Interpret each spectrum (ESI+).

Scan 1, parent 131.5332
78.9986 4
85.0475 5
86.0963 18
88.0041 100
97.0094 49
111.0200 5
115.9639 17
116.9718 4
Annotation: Not annotated. It comes off at 8.2 min.

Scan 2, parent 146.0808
55.0544 19 C4H7+ (C2H5NO3 lost)
56.0496 7 C3H6N+ (C3H6O3 lost)
57.0335 3 C3H5O+ (C3H7NO2 lost)
61.0107 20
65.0055 7
67.0542 3 C5H7+ (CH5NO3 lost)
68.0494 3 C4H6N+ (C2H6O3 lost)
70.0648 6 C4H8N+ (C2H4O3 lost)
72.0442 9 C3H6NO+ (C3H6O2 lost)
72.0806 7 C4H10N+ (C2H2O3 lost)
74.0597 6 C3H8NO+ (C3H4O2 lost)
75.0261 8
80.0492 10 C5H6N+ (CH6O3 lost)
81.0333 36 C5H5O+ (CH7NO2 lost)
82.0650 38 C5H8N+ (CH2O2 + H2O lost)
83.0491 19 C5H7O+ (CH5NO2 lost)
84.0444 12 C4H6NO+ (C2H6O2 lost)
85.0279 5 C4H5O2+ (C2H7NO lost)
86.0599 18 C4H8NO+ (C2H4O2 lost)
87.0262 20
98.0599 23 C5H8NO+ (CH4O2 lost)
99.0440 6 C5H7O2+ (CH5NO lost)
100.0471 9
100.0756 41 C5H10NO+ (CH2O2 lost)
101.0417 15
102.9891 13
104.9075 7
105.0696 13
110.0599 22 C6H8NO+ (2 H2O lost)
111.0441 26 C6H7O2+ (H2O + NH3 lost)
111.9947 3
118.0647 10
128.0703 40 C6H10NO2+ (H2O lost)
129.0366 7
129.0546 19 C6H9O3+ (NH3 lost)
146.0809 100 precursor
Annotation: Ion formula C6H12NO3+; adduct and structure open. It comes off at 8.5 min.

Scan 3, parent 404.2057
69.0334 13 C4H5O+
93.0697 5 C7H9+
105.0697 100 C8H9+
111.0438 6 C6H7O2+
121.0645 49 C8H9O+
129.0544 8 C6H9O3+
147.0649 6 C6H11O4+
Annotation: Likely formula C22H26O6 ([M+NH4]+, ion C22H30NO6+). It comes off at 8.8 min.
Chance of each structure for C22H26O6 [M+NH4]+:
0.47 Cc1ccc(C2OC3COC(c4ccc(C)cc4)OC3C(C(O)CO)O2)cc1
0.09 Cc1ccc(C2OCC(C(O)C(O)C3COC(c4ccc(C)cc4)O3)O2)cc1
0.04 Cc1ccccc1C1OC2COC(c3ccccc3C)OC2C(C(O)CO)O1
0.03 Cc1ccc(C2OCC(C3OC(c4ccc(C)cc4)OC3C(O)CO)O2)cc1
0.37 other

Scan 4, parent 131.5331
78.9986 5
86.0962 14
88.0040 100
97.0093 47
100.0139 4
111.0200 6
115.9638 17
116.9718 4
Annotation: Unknown. It comes off at 8.8 min.

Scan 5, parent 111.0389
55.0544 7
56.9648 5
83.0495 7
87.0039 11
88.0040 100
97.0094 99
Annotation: No annotation. It comes off at 8.8 min.

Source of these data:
Organism or sample type: Nicotiana benthamiana
MS platform: Q Exactive
Preparation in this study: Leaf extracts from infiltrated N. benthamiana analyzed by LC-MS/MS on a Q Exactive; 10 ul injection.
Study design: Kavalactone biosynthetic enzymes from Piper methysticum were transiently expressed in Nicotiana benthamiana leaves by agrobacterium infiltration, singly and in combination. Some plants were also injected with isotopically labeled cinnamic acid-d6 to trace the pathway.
Sample metadata: material: leaf; genotype: expressing PmSPS1, PmSPS2 and PmOMT4; treatment: cinnamic acid-d6 injection
Dataset: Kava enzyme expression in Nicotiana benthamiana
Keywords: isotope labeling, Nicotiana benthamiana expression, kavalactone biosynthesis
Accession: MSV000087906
